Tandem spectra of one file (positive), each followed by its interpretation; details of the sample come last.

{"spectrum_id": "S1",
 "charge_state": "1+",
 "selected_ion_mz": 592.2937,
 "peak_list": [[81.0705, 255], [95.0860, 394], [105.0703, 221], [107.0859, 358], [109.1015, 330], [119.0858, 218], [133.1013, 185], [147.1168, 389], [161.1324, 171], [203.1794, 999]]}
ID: Ion C27H46NO13+, likely [M+NH4]+ of C27H42O13; structure open. Confidence 0.98. RT 4.1 min.
Peak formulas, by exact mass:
  81.0705: C6H9+
  95.0860: C7H11+
  105.0703: C8H9+
  107.0859: C8H11+
  109.1015: C8H13+
  119.0858: C9H11+
  133.1013: C10H13+
  147.1168: C11H15+
  161.1324: C12H17+
  203.1794: C15H23+

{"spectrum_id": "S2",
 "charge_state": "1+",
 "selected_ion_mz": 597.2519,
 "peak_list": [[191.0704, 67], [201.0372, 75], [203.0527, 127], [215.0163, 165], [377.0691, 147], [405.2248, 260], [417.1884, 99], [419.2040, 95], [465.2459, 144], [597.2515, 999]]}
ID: Ion C27H42NaO13+, likely [M+Na]+ of C27H42O13; structure open. Confidence 0.91. RT 4.1 min.
Peak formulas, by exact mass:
  191.0704: C11H11O3+
  201.0372: C6H10NaO6+
  203.0527: C6H12NaO6+
  215.0163: C6H8NaO7+
  377.0691: C12H18NaO12+
  405.2248: C21H34NaO6+
  417.1884: C21H30NaO7+
  419.2040: C21H32NaO7+
  465.2459: C23H38NaO8+
  597.2515: C27H42NaO13+ precursor

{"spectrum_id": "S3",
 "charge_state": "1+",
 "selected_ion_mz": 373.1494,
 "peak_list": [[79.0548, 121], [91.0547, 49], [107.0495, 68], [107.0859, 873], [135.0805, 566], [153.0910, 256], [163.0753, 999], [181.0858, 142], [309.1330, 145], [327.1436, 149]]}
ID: Ion C17H25O9+, likely [M+H]+ of C17H24O9; structure open. Confidence 0.96. RT 4.1 min.
Peak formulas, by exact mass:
  79.0548: C6H7+
  91.0547: C7H7+
  107.0495: C7H7O+
  107.0859: C8H11+
  135.0805: C9H11O+
  153.0910: C9H13O2+
  163.0753: C10H11O2+
  181.0858: C10H13O3+
  327.1436: C16H23O7+

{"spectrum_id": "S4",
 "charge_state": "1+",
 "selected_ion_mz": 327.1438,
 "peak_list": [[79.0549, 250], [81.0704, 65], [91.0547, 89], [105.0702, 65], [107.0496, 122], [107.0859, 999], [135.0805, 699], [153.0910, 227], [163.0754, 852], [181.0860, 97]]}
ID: Ion formula C16H23O7+; adduct and structure open. Confidence 0.99. RT 4.1 min.
Peak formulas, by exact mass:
  79.0549: C6H7+
  81.0704: C6H9+
  91.0547: C7H7+
  105.0702: C8H9+
  107.0496: C7H7O+
  107.0859: C8H11+
  135.0805: C9H11O+
  153.0910: C9H13O2+
  163.0754: C10H11O2+
  181.0860: C10H13O3+

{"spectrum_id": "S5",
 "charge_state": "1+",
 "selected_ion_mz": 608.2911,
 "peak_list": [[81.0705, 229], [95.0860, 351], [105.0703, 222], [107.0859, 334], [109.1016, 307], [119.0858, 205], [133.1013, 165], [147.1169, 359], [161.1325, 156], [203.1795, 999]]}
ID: Ion C27H46NO14+, likely [M+NH4]+ of C27H42O14; structure open. Confidence 0.98. RT 4.1 min.
Peak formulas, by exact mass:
  81.0705: C6H9+
  95.0860: C7H11+
  105.0703: C8H9+
  107.0859: C8H11+
  109.1016: C8H13+
  119.0858: C9H11+
  133.1013: C10H13+
  147.1169: C11H15+
  161.1325: C12H17+
  203.1795: C15H23+

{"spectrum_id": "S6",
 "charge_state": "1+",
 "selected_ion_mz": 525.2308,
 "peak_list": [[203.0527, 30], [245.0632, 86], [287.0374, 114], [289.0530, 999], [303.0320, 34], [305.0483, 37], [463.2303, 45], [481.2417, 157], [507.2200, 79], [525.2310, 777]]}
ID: Ion C24H38NaO11+, likely [M+Na]+ of C24H38O11; structure open. Confidence 0.94. RT 4.2 min.
Peak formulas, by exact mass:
  245.0632: C8H14NaO7+
  287.0374: C9H12NaO9+
  289.0530: C9H14NaO9+
  463.2303: C23H36NaO8+
  481.2417: C23H38NaO9+
  507.2200: C24H36NaO10+
  525.2310: C24H38NaO11+ precursor

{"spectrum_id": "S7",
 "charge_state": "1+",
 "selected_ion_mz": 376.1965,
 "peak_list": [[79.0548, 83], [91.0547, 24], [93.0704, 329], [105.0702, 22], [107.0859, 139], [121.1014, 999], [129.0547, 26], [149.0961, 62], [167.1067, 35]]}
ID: Ion C17H30NO8+, likely [M+NH4]+ of C17H26O8; structure open. Confidence 0.98. RT 4.2 min.
Peak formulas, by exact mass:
  79.0548: C6H7+
  93.0704: C7H9+
  107.0859: C8H11+
  121.1014: C9H13+
  149.0961: C10H13O+

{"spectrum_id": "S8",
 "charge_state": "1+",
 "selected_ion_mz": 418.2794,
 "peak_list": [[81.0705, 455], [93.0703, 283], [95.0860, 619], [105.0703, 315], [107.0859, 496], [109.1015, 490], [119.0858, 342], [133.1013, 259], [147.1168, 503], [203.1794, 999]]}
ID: Ion C21H40NO7+, likely [M+NH4]+ of C21H36O7; structure open. Likely class: Prenol lipids. Confidence 0.96. RT 4.2 min.
Peak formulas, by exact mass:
  81.0705: C6H9+
  93.0703: C7H9+
  95.0860: C7H11+
  105.0703: C8H9+
  107.0859: C8H11+
  109.1015: C8H13+
  119.0858: C9H11+
  133.1013: C10H13+
  147.1168: C11H15+
  203.1794: C15H23+

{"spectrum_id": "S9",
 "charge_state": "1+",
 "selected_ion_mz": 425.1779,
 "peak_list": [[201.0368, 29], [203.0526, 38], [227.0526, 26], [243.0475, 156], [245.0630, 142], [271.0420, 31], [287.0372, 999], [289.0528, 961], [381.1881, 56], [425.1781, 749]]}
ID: Ion C19H30NaO9+, likely [M+Na]+ of C19H30O9; structure open. Confidence 0.98. RT 4.2 min.
Chance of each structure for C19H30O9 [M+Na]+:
  C=CC(C)(CCC=C(C)C)OC1OC(COC(=O)CC(=O)O)C(O)C(O)C1O: 49%
  CC(C)=CCCC(C)=CCOC1OC(COC(=O)CC(=O)O)C(O)C(O)C1O: 18%
  none of these: 33%
Peak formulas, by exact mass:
  243.0475: C8H12NaO7+
  245.0630: C8H14NaO7+
  287.0372: C9H12NaO9+
  289.0528: C9H14NaO9+
  381.1881: C18H30NaO7+
  425.1781: C19H30NaO9+ precursor

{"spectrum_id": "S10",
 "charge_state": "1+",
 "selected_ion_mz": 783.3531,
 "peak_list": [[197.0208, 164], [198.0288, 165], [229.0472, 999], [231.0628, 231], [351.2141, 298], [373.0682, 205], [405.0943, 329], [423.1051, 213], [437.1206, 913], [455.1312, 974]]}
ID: No confident match or formula. RT 4.2 min.

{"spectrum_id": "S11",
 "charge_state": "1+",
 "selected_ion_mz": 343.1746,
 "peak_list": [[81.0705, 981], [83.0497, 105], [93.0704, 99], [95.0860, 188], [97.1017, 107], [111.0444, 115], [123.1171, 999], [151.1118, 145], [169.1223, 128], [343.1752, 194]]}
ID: Ion formula C17H27O7+; adduct and structure open. Confidence 0.92. RT 4.3 min.
Peak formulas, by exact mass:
  81.0705: C6H9+
  83.0497: C5H7O+
  93.0704: C7H9+
  95.0860: C7H11+
  97.1017: C7H13+
  111.0444: C6H7O2+
  123.1171: C9H15+
  151.1118: C10H15O+
  169.1223: C10H17O2+
  343.1752: C17H27O7+ precursor

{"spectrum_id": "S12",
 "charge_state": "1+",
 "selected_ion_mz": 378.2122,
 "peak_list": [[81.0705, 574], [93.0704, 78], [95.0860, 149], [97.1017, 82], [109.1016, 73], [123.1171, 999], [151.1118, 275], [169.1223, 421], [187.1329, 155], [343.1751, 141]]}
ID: Ion C17H32NO8+, likely [M+NH4]+ of C17H28O8; structure open. Confidence 0.94. RT 4.3 min.
Peak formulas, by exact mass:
  81.0705: C6H9+
  93.0704: C7H9+
  95.0860: C7H11+
  97.1017: C7H13+
  109.1016: C8H13+
  123.1171: C9H15+
  151.1118: C10H15O+
  169.1223: C10H17O2+
  187.1329: C10H19O3+
  343.1751: C17H27O7+

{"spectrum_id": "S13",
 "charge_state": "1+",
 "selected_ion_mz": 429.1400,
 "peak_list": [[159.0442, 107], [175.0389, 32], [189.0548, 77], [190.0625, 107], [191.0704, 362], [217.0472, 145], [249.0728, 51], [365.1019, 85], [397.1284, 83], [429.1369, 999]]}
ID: No confident match or formula. RT 4.5 min.

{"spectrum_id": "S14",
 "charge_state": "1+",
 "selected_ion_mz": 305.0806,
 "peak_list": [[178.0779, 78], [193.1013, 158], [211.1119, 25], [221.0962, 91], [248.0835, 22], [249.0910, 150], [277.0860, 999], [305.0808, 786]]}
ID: Ion formula C19H13O4+; adduct and structure open. Confidence 0.97. RT 4.5 min.
Peak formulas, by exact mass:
  221.0962: C16H13O+
  249.0910: C17H13O2+
  277.0860: C18H13O3+
  305.0808: C19H13O4+ precursor

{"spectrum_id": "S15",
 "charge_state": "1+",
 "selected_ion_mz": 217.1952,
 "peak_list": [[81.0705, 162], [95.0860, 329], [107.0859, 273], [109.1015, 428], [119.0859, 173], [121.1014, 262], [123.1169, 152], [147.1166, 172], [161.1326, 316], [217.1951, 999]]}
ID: Ion formula C16H25+; adduct and structure open. Confidence 1.00. RT 4.5 min.
Peak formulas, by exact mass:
  81.0705: C6H9+
  95.0860: C7H11+
  107.0859: C8H11+
  109.1015: C8H13+
  119.0859: C9H11+
  121.1014: C9H13+
  123.1169: C9H15+
  147.1166: C11H15+
  161.1326: C12H17+
  217.1951: C16H25+ precursor

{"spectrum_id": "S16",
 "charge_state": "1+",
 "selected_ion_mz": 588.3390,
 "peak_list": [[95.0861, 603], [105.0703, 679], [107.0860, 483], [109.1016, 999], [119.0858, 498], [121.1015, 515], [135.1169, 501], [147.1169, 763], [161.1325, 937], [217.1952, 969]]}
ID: Level 3: C29H46O11 | [M+NH4]+ | C=C1C(OC2OC(CO)C(O)C(O)C2O)CC2C(C)(C)C(O)CCC2(C)C1CCC(C)=CCOC(=O)CC(=O)O or isomer. RT 4.6 min.
Peak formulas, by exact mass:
  95.0861: C7H11+
  105.0703: C8H9+
  107.0860: C8H11+
  109.1016: C8H13+
  119.0858: C9H11+
  121.1015: C9H13+
  135.1169: C10H15+
  147.1169: C11H15+
  161.1325: C12H17+

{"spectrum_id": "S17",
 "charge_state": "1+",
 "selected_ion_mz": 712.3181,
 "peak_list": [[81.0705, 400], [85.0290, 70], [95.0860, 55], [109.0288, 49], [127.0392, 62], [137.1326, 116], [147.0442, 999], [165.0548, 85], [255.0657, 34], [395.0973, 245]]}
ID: Ion C34H50NO15+, likely [M+NH4]+ of C34H46O15; structure open. Confidence 0.96. RT 4.6 min.
Peak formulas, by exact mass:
  81.0705: C6H9+
  85.0290: C4H5O2+
  95.0860: C7H11+
  109.0288: C6H5O2+
  127.0392: C6H7O3+
  137.1326: C10H17+
  147.0442: C9H7O2+
  165.0548: C9H9O3+
  395.0973: C18H19O10+

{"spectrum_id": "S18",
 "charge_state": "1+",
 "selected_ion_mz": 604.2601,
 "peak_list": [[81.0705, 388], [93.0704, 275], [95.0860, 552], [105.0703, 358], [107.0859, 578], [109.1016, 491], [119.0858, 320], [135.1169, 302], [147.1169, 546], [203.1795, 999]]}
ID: Ion C27H42NO14+, likely [M+NH4]+ of C27H38O14; structure open. Confidence 0.78. RT 4.6 min.
Peak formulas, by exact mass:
  81.0705: C6H9+
  93.0704: C7H9+
  95.0860: C7H11+
  105.0703: C8H9+
  107.0859: C8H11+
  109.1016: C8H13+
  119.0858: C9H11+
  135.1169: C10H15+
  147.1169: C11H15+
  203.1795: C15H23+

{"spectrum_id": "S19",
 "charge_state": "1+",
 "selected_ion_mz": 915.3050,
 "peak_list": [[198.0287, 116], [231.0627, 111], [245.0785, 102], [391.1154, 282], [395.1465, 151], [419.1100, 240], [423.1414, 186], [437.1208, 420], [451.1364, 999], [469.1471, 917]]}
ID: Ion formula C46H52NaO18+; adduct and structure open. Confidence 0.91. RT 4.7 min.
Peak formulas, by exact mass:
  198.0287: C10H7NaO3+•
  231.0627: C11H12NaO4+
  245.0785: C12H14NaO4+
  391.1154: C21H20NaO6+
  395.1465: C21H24NaO6+
  419.1100: C22H20NaO7+
  423.1414: C22H24NaO7+
  437.1208: C22H22NaO8+
  451.1364: C23H24NaO8+
  469.1471: C23H26NaO9+

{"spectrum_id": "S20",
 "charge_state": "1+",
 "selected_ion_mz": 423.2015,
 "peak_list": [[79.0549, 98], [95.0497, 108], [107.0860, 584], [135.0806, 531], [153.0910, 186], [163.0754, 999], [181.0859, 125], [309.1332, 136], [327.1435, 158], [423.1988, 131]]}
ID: Ion formula C22H31O8+; adduct and structure open. Confidence 0.99. RT 4.7 min.
Peak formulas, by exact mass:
  79.0549: C6H7+
  95.0497: C6H7O+
  107.0860: C8H11+
  135.0806: C9H11O+
  153.0910: C9H13O2+
  163.0754: C10H11O2+
  181.0859: C10H13O3+
  309.1332: C16H21O6+
  423.1988: C22H31O8+ precursor

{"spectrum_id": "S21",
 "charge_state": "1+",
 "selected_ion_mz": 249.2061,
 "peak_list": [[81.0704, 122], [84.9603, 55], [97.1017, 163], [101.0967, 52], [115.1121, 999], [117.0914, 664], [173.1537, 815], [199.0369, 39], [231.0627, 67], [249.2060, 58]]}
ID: Ion C13H29O4+, likely [M+H]+ of C13H28O4; structure open. Confidence 0.98. RT 4.7 min.
Chance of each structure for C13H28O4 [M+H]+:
  Tri(propylene glycol) butyl ether, CCCCOCC(C)OCC(C)OCC(C)O: 30%
  2-[2-(2-butoxypropoxy)propoxy]propan-1-ol, CCCCOC(C)COC(C)COC(C)CO: 8%
  1-[1-(2-butoxypropoxy)propan-2-yloxy]propan-2-ol, CCCCOC(C)COCC(C)OCC(C)O: 4%
  none of these: 58%
Peak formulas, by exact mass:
  81.0704: C6H9+
  97.1017: C7H13+
  101.0967: C6H13O+
  115.1121: C7H15O+
  117.0914: C6H13O2+
  173.1537: C10H21O2+
  249.2060: C13H29O4+ precursor

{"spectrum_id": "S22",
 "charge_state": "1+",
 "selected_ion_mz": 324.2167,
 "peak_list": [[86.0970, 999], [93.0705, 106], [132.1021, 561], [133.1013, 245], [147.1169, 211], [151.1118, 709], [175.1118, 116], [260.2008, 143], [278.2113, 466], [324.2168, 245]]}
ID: C18H29NO4, seen as [M+H]+. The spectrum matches JA-L-Ile, CCC=CCC1C(=O)CCC1CC(=O)NC(C(=O)O)C(C)CC (MSI level 2). Regioisomers cannot be ruled out by MS2. RT 4.8 min.
Peak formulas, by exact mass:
  86.0970: C5H12N+
  93.0705: C7H9+
  132.1021: C6H14NO2+
  133.1013: C10H13+
  147.1169: C11H15+
  151.1118: C10H15O+
  175.1118: C12H15O+
  260.2008: C17H26NO+
  278.2113: C17H28NO2+
  324.2168: C18H30NO4+ precursor

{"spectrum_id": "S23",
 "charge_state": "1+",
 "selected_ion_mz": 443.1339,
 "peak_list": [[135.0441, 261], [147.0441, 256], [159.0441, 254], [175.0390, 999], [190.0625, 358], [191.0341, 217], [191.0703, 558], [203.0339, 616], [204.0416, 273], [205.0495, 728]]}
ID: No confident match or formula. RT 4.8 min.

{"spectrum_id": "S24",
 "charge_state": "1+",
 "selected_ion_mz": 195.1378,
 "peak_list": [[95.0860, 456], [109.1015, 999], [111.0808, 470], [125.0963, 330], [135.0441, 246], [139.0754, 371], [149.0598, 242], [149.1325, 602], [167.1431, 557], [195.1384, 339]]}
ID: Ion formula C12H19O2+; adduct and structure open. Confidence 1.00. RT 4.8 min.
Peak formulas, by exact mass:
  95.0860: C7H11+
  109.1015: C8H13+
  111.0808: C7H11O+
  125.0963: C8H13O+
  139.0754: C8H11O2+
  149.1325: C11H17+
  167.1431: C11H19O+
  195.1384: C12H19O2+ precursor

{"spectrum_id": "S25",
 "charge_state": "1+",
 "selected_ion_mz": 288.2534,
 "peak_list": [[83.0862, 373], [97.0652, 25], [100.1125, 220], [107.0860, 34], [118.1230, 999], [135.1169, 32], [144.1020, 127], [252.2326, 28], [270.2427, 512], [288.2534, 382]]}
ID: Ion C16H34NO3+, likely [M+H]+ of C16H33NO3; structure open. Confidence 1.00. RT 4.9 min.
Peak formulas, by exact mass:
  83.0862: C6H11+
  100.1125: C6H14N+
  118.1230: C6H16NO+
  144.1020: C7H14NO2+
  270.2427: C16H32NO2+
  288.2534: C16H34NO3+ precursor

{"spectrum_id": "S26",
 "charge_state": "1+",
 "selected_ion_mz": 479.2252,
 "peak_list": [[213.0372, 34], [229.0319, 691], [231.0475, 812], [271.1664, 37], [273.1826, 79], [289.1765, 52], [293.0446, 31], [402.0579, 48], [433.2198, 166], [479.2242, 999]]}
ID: Ion C23H36NaO9+, likely [M+Na]+ of C23H36O9; structure open. Confidence 0.97. RT 5.0 min.
Peak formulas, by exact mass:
  213.0372: C7H10NaO6+
  229.0319: C7H10NaO7+
  231.0475: C7H12NaO7+
  273.1826: C16H26NaO2+
  433.2198: C22H34NaO7+
  479.2242: C23H36NaO9+ precursor

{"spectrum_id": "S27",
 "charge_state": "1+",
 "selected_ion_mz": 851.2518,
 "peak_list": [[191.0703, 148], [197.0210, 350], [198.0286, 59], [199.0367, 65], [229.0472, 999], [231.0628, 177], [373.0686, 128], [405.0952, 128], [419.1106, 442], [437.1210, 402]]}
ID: Ion formula C44H44NaO16+; adduct and structure open. Confidence 0.98. RT 5.0 min.
Peak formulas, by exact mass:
  191.0703: C11H11O3+
  197.0210: C10H6NaO3+
  199.0367: C10H8NaO3+
  229.0472: C11H10NaO4+
  231.0628: C11H12NaO4+
  373.0686: C20H14NaO6+
  405.0952: C21H18NaO7+
  419.1106: C22H20NaO7+
  437.1210: C22H22NaO8+

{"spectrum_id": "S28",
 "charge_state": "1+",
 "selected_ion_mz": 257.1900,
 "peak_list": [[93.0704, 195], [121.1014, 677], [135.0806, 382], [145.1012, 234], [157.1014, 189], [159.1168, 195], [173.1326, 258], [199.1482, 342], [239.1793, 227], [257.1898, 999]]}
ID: Ion formula C18H25O+; adduct and structure open. Confidence 1.00. RT 5.1 min.
Peak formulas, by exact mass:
  93.0704: C7H9+
  121.1014: C9H13+
  135.0806: C9H11O+
  145.1012: C11H13+
  157.1014: C12H13+
  159.1168: C12H15+
  173.1326: C13H17+
  199.1482: C15H19+
  239.1793: C18H23+
  257.1898: C18H25O+ precursor

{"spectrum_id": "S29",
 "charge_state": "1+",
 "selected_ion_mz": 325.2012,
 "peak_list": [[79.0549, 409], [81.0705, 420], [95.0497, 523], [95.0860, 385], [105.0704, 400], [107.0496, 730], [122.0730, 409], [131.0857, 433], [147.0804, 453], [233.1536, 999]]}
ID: Ion formula C18H29O5+; adduct and structure open. Confidence 0.99. RT 5.1 min.
Peak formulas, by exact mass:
  79.0549: C6H7+
  81.0705: C6H9+
  95.0497: C6H7O+
  95.0860: C7H11+
  105.0704: C8H9+
  107.0496: C7H7O+
  122.0730: C8H10O+•
  131.0857: C10H11+
  147.0804: C10H11O+
  233.1536: C15H21O2+

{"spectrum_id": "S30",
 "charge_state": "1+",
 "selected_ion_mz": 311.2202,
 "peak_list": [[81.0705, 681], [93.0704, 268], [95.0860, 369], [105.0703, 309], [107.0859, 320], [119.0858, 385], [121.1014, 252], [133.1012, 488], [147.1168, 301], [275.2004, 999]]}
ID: Ion formula C18H31O4+; adduct and structure open. Confidence 1.00. RT 5.2 min.
Peak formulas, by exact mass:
  81.0705: C6H9+
  93.0704: C7H9+
  95.0860: C7H11+
  105.0703: C8H9+
  107.0859: C8H11+
  119.0858: C9H11+
  121.1014: C9H13+
  133.1012: C10H13+
  147.1168: C11H15+
  275.2004: C18H27O2+

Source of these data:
Source: Stachytarpheta cayennensis
Mass spectrometer: Q Exactive
This injection: extract: methanol-water (4:1); method: C18 reverse phase, positive mode, Q Exactive; material: plant; latitude and longitude as deposited: 21.64 N, 158.06 W
Dataset: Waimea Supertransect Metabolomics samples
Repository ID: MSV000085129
